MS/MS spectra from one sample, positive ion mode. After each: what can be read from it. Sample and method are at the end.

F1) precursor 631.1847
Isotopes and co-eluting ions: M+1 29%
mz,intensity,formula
631.1838,100,precursor
571.1591,3,
569.1835,7,C24H34NaO14+
529.1553,1,
491.1399,1,
487.1399,4,
475.1409,1,
469.1331,2,C19H26NaO12+
431.1177,1,C16H24NaO12+
429.1371,4,C17H26NaO11+
413.1417,1,C17H26NaO10+
347.0949,4,C12H20NaO10+
331.0977,1,C21H15O4+
329.0830,3,C21H13O4+
325.0895,2,C13H18NaO8+
300.9633,1,
287.0751,1,C10H16NaO8+
285.0936,2,
283.0793,1,C11H16NaO7+
267.0836,1,C11H16NaO6+
243.0871,1,C11H15O6+
217.7684,4,
203.0537,1,C6H12NaO6+
201.0365,1,C6H10NaO6+
185.0419,3,C6H10NaO5+
169.0478,1,C6H10NaO4+
162.0293,2,C7H7NaO3+•
141.0521,1,C5H10NaO3+
140.0440,1,
ID: Likely formula C25H36O17 ([M+Na]+, ion C25H36NaO17+). (p = 0.96). tR 5.1 min. CE 40.

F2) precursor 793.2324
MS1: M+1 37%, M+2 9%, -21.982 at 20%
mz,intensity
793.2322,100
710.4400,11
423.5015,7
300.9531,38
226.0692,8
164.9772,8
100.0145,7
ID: Not annotated. tR 5.1 min. CE 40.

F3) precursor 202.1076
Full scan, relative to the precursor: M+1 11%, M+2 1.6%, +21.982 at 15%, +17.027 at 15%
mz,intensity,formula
202.1074,100,precursor
189.0064,1,
185.1471,1,
184.0970,26,C9H14NO3+
174.1126,3,C8H16NO3+
174.0552,8,
166.0863,3,C9H12NO2+
160.0969,7,C7H14NO3+
156.1015,3,C8H14NO2+
156.0446,3,
143.1258,1,
142.0863,24,C7H12NO2+
132.1018,1,C6H14NO2+
130.0860,1,C6H12NO2+
124.0758,20,C7H10NO+
116.0345,16,C4H6NO3+
113.0600,5,C6H9O2+
112.0756,1,
103.0758,2,C5H11O2+
100.0396,7,C4H6NO2+
98.0241,21,C4H4NO2+
96.0813,2,C6H10N+
95.0496,8,C6H7O+
90.0555,2,C3H8NO2+
88.0399,2,C3H6NO2+
87.0811,2,C5H11O+
86.0969,3,C5H12N+
85.0654,5,C5H9O+
74.0240,1,C2H4NO2+
73.0291,8,C3H5O2+
72.0450,7,C3H6NO+
70.0294,7,C3H4NO+
69.0706,4,C5H9+
67.0548,4,C5H7+
57.0706,5,C4H9+
55.0185,2,C3H3O+
ID: The ion is C9H16NO4+. (p = 1.00). tR 5.1 min. CE 40.

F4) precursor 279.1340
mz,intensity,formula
279.1340,50,precursor
262.1080,6,C14H16NO4+
262.0742,6,
261.0872,5,
251.0757,3,
249.0318,7,
223.0755,3,
221.0193,5,
220.0280,3,
216.0700,4,
176.0717,5,C10H10NO2+
168.0663,6,C8H10NO3+
150.0584,53,
149.0233,41,C8H5O3+
136.0757,100,C8H10NO+
133.0316,22,
130.0500,8,C5H8NO3+
120.0808,9,C8H10N+
119.0494,14,C8H7O+
116.0708,82,C5H10NO2+
114.0549,5,C5H8NO2+
104.1076,4,
104.0532,26,
102.0550,4,
98.9754,3,
95.0858,4,
91.0547,17,C7H7+
85.0287,3,
84.9602,6,
84.0449,31,C4H6NO+
81.0705,5,C6H9+
70.0658,31,C4H8N+
61.0115,6,
57.0707,4,C4H9+
56.9656,4,
56.0503,10,C3H6N+
ID: [M+H]+ of C14H18N2O4: tyrosyl-proline, NC(Cc1ccc(O)cc1)C(=O)N1CCCC1C(=O)O, or an isomer much like it. (p = 0.90). tR 4.9 min. CE 40.
Ranked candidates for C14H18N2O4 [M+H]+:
- tyrosyl-proline, NC(Cc1ccc(O)cc1)C(=O)N1CCCC1C(=O)O: 90%
- not listed: 10%

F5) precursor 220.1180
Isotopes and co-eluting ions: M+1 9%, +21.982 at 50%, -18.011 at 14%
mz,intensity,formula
220.1176,84,precursor
204.0658,2,
202.1075,43,C9H16NO4+
184.0970,28,C9H14NO3+
176.1187,3,
175.0867,19,
174.1131,3,C8H16NO3+
166.0862,3,C9H12NO2+
160.0970,3,C7H14NO3+ (piece *CNC(=O)C(O)C(C)(C)CO)
158.0602,11,
157.0763,3,
156.1020,2,C8H14NO2+
142.0864,8,C7H12NO2+
136.0618,3,
132.0444,5,
130.0653,7,
124.0759,18,C7H10NO+
116.0344,14,C4H6NO3+ (piece *C(=O)NCCC(=O)O)
113.0599,3,C6H9O2+
103.0758,9,C5H11O2+ (piece *C(O)C(C)(C)CO)
100.0397,2,C4H6NO2+
98.0241,16,C4H4NO2+
96.0809,2,
95.0606,3,
95.0497,6,C6H7O+
90.0554,100,C3H8NO2+
87.0809,2,C5H11O+
85.0653,10,C5H9O+
73.0291,3,C3H5O2+
72.0450,12,C3H6NO+
70.0294,4,C3H4NO+
69.0705,4,C5H9+
67.0549,4,C5H7+
59.0499,5,C3H7O+
58.0659,13,
57.0707,5,C4H9+
ID: [M+H]+ of pantothenic acid (C9H17NO5); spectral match. CC(C)(CO)C(O)C(=O)NCCC(=O)O. tR 5.0 min. CE 40.

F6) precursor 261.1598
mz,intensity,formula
261.1600,100,precursor
244.1553,10,
244.0941,4,
243.1464,2,
233.0931,5,
226.1432,3,
225.1606,3,
216.8923,3,
216.8589,7,
216.1235,25,
160.0883,2,
148.0611,3,
144.1024,4,C7H14NO2+
142.0864,2,C7H12NO2+
137.0598,4,C8H9O2+
132.0477,3,
130.0863,6,C6H12NO2+
127.0756,3,C7H11O2+
114.1277,2,C7H16N+
114.0914,9,C6H12NO+
113.0349,3,C4H5N2O2+
109.0653,3,C7H9O+
98.0968,55,C6H12N+
98.0602,4,C5H8NO+
88.0222,5,
86.0969,18,C5H12N+
85.0289,5,C4H5O2+
84.9603,3,
84.0813,16,C5H10N+
84.0450,4,C4H6NO+
81.0704,5,C6H9+
73.0655,3,C4H9O+
72.0814,17,C4H10N+
72.0451,4,C3H6NO+
70.0659,6,C4H8N+
69.0706,3,C5H9+
ID: The ion is C15H21N2O2+. (p = 0.93). tR 5.0 min. CE 40.

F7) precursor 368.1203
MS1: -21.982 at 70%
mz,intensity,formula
368.1220,20,precursor
300.9497,2,
253.0751,5,
252.0727,100,C9H10N5O4+
235.1077,1,
234.0624,11,
207.1123,1,
207.0655,5,C11H11O4+
206.0661,7,C7H12NO6+
206.0437,6,
192.0516,13,
188.0566,15,C8H6N5O+
178.0494,3,
177.0527,1,
175.0398,2,
163.0787,1,
162.0774,27,
148.0591,4,
147.0422,1,
136.0717,2,
136.0588,14,
120.0777,2,
119.0470,1,
117.0618,1,
117.0517,5,
99.0490,1,
99.0414,2,
70.0678,1,
69.0360,1,
ID: Likely formula C14H17N5O7 ([M+H]+, ion C14H18N5O7+). (p = 0.98). tR 5.1 min. CE 40.
Ranked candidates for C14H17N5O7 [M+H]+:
- O=C(O)CC(Nc1ncnc2c1ncn2C1CC(O)C(CO)O1)C(=O)O (in silico): 21%
- not listed: 79%

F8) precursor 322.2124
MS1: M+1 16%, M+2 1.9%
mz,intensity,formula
322.2127,100,precursor
305.1866,5,C17H25N2O3+
248.1284,7,C14H18NO3+
234.1127,5,C13H16NO3+
178.0580,5,
177.0546,98,C10H9O3+
155.1177,2,
149.0598,4,C9H9O2+
146.1653,4,C7H20N3+
146.0318,2,
145.0283,54,C9H5O2+
129.1386,4,C7H17N2+
117.0337,9,C8H5O+
112.1123,5,C7H14N+
89.0389,1,
84.0813,1,
72.0814,9,C4H10N+
70.0659,2,
58.0655,1,
ID: Likely formula C17H27N3O3 ([M+H]+, ion C17H28N3O3+). Class: Phenols. (p = 1.00). tR 5.0 min. CE 40.
Ranked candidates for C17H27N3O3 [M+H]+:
- COc1cc(C=CC(=O)NCCCCNCCCN)ccc1O: 30%
- COc1cc(C=CC(=O)NCCCNCCCCN)ccc1O (in silico): 7%
- not listed: 63%

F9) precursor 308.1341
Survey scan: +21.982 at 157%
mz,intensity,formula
300.9641,2,
291.1439,2,
290.1316,9,
272.1229,2,
219.9861,4,
218.8685,1,
208.8841,2,
179.0486,6,
177.0552,3,
164.0422,4,
163.0389,19,C9H7O3+
162.0226,3,
147.1239,2,
147.0843,3,
146.0811,100,C6H12NO3+
146.0602,2,
145.0491,2,
145.0285,4,C9H5O2+
135.0441,3,
130.0863,3,
128.0707,22,C6H10NO2+
127.0976,3,
127.0389,2,
110.0603,13,C6H8NO+
100.0761,27,C5H10NO+
97.0288,3,
85.0288,8,C4H5O2+
84.0813,6,C5H10N+
84.0448,3,
82.0657,8,C5H8N+
76.0221,6,
71.0133,2,
70.0658,10,C4H8N+
69.0342,4,
57.0341,2,
55.0550,7,C4H7+
ID: Likely formula C12H21NO8 ([M+H]+, ion C12H22NO8+). (p = 0.93). tR 5.0 min. CE 40.

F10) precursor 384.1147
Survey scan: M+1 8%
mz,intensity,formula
384.1175,39,precursor
300.9836,2,
300.9442,2,
253.0743,6,
252.0728,100,C9H10N5O4+ (piece *n1cnc2c(NC(CC(=O)O)C(=O)O)ncnc21)
238.1804,1,
234.0621,12,
222.1489,1,
222.1167,2,
213.7789,11,
206.0669,7,
203.0528,1,
192.0519,15,C7H6N5O2+
188.0569,12,C8H6N5O+
162.0775,30,
151.0399,3,
148.0618,5,
137.0467,1,
136.0877,1,
136.0618,15,
110.0723,2,
97.0297,2,
85.0296,2,C4H5O2+
84.0457,1,
70.0665,3,
69.0346,2,
57.0348,1,
ID: [M+H]+, C14H17N5O8, n1cn(C2OC(CO)C(O)C2O)c2ncnc(NC(CC(=O)O)C(=O)O)c12, S-N6-succinyladenosine [level 2] Regioisomers cannot be ruled out by MS2. tR 5.0 min. CE 40.

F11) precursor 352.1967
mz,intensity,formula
352.1931,18,
337.0452,7,
335.0641,4,
307.0691,3,
307.0320,5,
300.9837,3,
300.9500,6,
289.0610,4,
236.9906,9,
219.0187,6,
207.0656,7,
191.1481,5,
190.1439,100,C9H20NO3+
175.0398,8,C10H7O3+
172.1337,7,C9H18NO2+
170.0718,3,
151.0396,3,
147.0438,6,C9H7O2+
144.1383,50,C8H18NO+
130.0491,4,
127.0396,5,C6H7O3+
126.1277,16,C8H16N+
119.0487,3,
116.9856,4,
116.0707,4,
98.9757,7,
97.0284,5,C5H5O2+
88.0770,3,
86.0971,6,C5H12N+
85.0289,13,C4H5O2+
84.0814,8,C5H10N+
81.0344,3,
72.0816,5,C4H10N+
70.0658,17,C4H8N+
69.0340,7,C4H5O+
ID: Likely formula C15H29NO8 ([M+H]+, ion C15H30NO8+). (p = 0.95). tR 4.9 min. CE 40.

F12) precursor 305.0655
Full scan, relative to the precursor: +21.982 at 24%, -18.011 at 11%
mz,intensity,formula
305.0652,53,precursor
300.9604,7,
292.0478,8,
291.0414,9,
288.0538,2,
287.0550,10,C15H11O6+
274.0361,3,
273.0295,3,
259.0598,4,
244.0263,4,
234.9898,2,
234.1120,2,
226.0149,3,
218.8683,3,
215.0239,2,
203.0346,8,C11H7O4+
184.0063,2,
179.0340,40,C9H7O4+
177.0553,7,C10H9O3+
177.0087,2,
175.0392,8,C10H7O3+
155.0340,2,
151.0390,23,C8H7O3+
147.0440,4,
145.0286,3,
139.0389,7,C7H7O3+
133.0284,2,
127.0391,100,C6H7O3+
123.0442,6,C7H7O2+
116.9872,2,
86.0966,2,
84.0811,3,
81.0344,2,
72.9377,3,
72.0813,5,
70.0657,6,
ID: Likely formula C15H12O7 ([M+H]+, ion C15H13O7+). (p = 0.96). tR 5.0 min. CE 40.

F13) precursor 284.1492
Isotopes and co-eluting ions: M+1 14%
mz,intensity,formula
284.1490,20,precursor
257.1026,2,
226.0791,5,
225.1020,1,
225.0757,100,C11H13O5+
184.0586,2,
182.0534,1,
181.0495,45,C9H9O4+
153.0546,2,
152.0565,1,
151.0614,6,C5H11O5+
137.0464,1,
134.0599,2,
132.0446,6,C8H6NO+
111.0551,1,
70.0656,2,
ID: Likely formula C14H22NO5 ([M]+, ion C14H22NO5+). Class: Benzene and substituted derivatives. (p = 0.97). tR 5.0 min. CE 40.
Ranked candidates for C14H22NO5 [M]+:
- COc1cc(C(=O)OCC[N+](C)(C)C)cc(OC)c1O (in silico): 15%
- not listed: 85%

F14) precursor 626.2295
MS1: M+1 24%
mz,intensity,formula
336.4161,12,
307.1034,40,C12H19O9+
300.9620,60,
289.0928,16,C12H17O8+
271.0813,16,C12H15O7+
165.9696,12,
163.0603,68,C6H11O5+
145.0499,53,C6H9O4+
127.0390,100,C6H7O3+
124.0395,28,
109.0291,28,C6H5O2+
103.0394,85,C4H7O3+
99.0443,41,C5H7O2+
97.0287,25,C5H5O2+
85.0291,69,C4H5O2+
83.8939,11,
69.0344,14,C4H5O+
ID: The ion is C25H40NO17+. Class: Saccharolipids. (p = 1.00). tR 5.1 min. CE 40.

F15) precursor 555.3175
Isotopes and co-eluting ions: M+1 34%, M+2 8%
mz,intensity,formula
555.3181,100,precursor
405.2494,2,
393.2853,3,
391.2345,3,C20H31N4O4+
376.2239,3,C20H30N3O4+
319.2010,7,
305.1859,2,C17H25N2O3+
300.9677,1,
291.1704,2,C16H23N2O3+
248.1281,18,C14H18NO3+
247.1434,3,
234.1126,9,C13H16NO3+
229.2026,2,C11H25N4O+
220.0977,4,C12H14NO3+
214.1928,1,
191.0704,45,C11H11O3+
177.0547,24,C10H9O3+
163.0750,7,C10H11O2+
163.0390,25,C9H7O3+
155.1178,9,C8H15N2O+
151.0753,4,C9H11O2+
148.0520,2,
145.0284,20,C9H5O2+
135.0441,4,C8H7O2+
129.1388,27,C7H17N2+
127.1231,1,
117.0338,6,C8H5O+
113.0711,2,
112.1124,32,C7H14N+
100.0760,2,
98.0968,5,C6H12N+
89.0391,2,C7H5+
84.0813,14,C5H10N+
72.0814,2,
70.0657,4,C4H8N+
58.0659,3,C3H8N+
ID: Likely formula C30H42N4O6 ([M+H]+, ion C30H43N4O6+). (p = 0.98). tR 5.1 min. CE 40.

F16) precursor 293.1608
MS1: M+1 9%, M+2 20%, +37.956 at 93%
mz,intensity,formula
293.1602,100,precursor
280.0695,4,
279.9190,2,
276.1327,3,
275.1493,8,
259.1083,3,
248.9012,3,
247.1084,4,C13H15N2O3+
234.1126,5,C13H16NO3+
233.1289,4,C13H17N2O2+
216.1639,4,
216.1013,3,
201.1027,3,
163.0391,36,C9H7O3+
158.0606,4,C10H8NO+
148.0479,4,
147.1245,3,
147.0441,83,C9H7O2+
145.0286,3,
131.1292,27,C5H15N4+
130.0974,3,C5H12N3O+
130.0650,5,C9H8N+
129.1132,6,C5H13N4+
128.0707,5,C6H10NO2+
121.0284,3,C7H5O2+
119.0494,11,C8H7O+
114.1029,13,C5H12N3+
113.0713,3,
112.0870,4,C5H10N3+
100.0761,3,
88.0760,3,
84.9603,4,
84.0812,3,C5H10N+
72.0815,11,C4H10N+
70.0657,10,C4H8N+
60.0562,7,
ID: Likely formula C14H20N4O3 ([M+H]+, ion C14H21N4O3+). (p = 0.85). tR 5.1 min. CE 40.

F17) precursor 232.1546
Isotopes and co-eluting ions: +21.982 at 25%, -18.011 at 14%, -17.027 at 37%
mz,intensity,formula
232.1542,54,precursor
217.9534,2,
216.1174,3,
205.0968,3,
204.9295,3,
186.1130,2,
186.0224,4,
183.9127,7,
177.1058,7,
176.0711,5,
174.0558,3,
173.0817,15,C8H13O4+
172.0760,3,
160.0788,29,
159.0958,12,
158.9740,2,
144.0444,8,
129.1027,3,
118.0322,4,
106.0319,2,
98.9756,3,
97.0280,4,C5H5O2+
90.0376,3,
86.0969,5,C5H12N+
85.0289,100,C4H5O2+
84.9602,5,
84.0811,2,
73.0654,7,C4H9O+
72.0813,12,C4H10N+
71.0498,2,
70.0656,6,C4H8N+
69.0340,4,C4H5O+
60.0814,5,C3H10N+
56.9655,3,
55.9351,4,
55.0549,4,
ID: Level 3: CAR 4:0 | C11H21NO4 | [M+H]+. Branching and the place of the chain on the backbone are not determined. tR 5.0 min. CE 40.

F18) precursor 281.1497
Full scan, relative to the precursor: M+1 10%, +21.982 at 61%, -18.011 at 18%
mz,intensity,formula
281.1490,42,precursor
264.1241,4,C14H18NO4+
263.1387,22,C14H19N2O3+
263.1066,2,
235.1049,8,
234.1135,5,C13H16NO3+
214.0187,18,
181.0496,2,
178.0584,3,
177.0545,100,C10H9O3+
162.0411,4,
151.0845,4,
151.0388,8,C8H7O3+
149.0595,6,C9H9O2+
147.0920,2,
146.0326,2,
145.0283,48,C9H5O2+
136.0758,53,C8H10NO+
136.0622,10,
123.0793,4,
120.0809,3,
120.0443,2,
119.0491,7,C8H7O+
117.0337,9,C8H5O+
116.0707,6,C5H10NO2+
109.1016,2,
105.1025,7,C4H13N2O+
98.0604,4,C5H8NO+
95.0494,2,
91.0547,8,C7H7+
89.0390,2,
88.0758,5,C4H10NO+
79.0548,2,
72.0814,11,C4H10N+
70.0657,8,C4H8N+
55.0550,2,
ID: Likely formula C14H20N2O4 ([M+H]+, ion C14H21N2O4+). (p = 0.95). tR 5.1 min. CE 40.
Ranked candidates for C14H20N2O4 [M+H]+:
- COc1cc(C=CC(O)=NCCC(O)CN)ccc1O: 7%
- COc1cc(C=CC(=O)NCC(O)CCN)ccc1O: 4%
- not listed: 89%

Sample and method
Organism: Triticum aestivum
Instrument: Thermo Q Exactive HF-X Orbitrap
Strain: Zhoumai 22
Method: positive polarity, C18
Extract: 80% methanol
Material: grain
This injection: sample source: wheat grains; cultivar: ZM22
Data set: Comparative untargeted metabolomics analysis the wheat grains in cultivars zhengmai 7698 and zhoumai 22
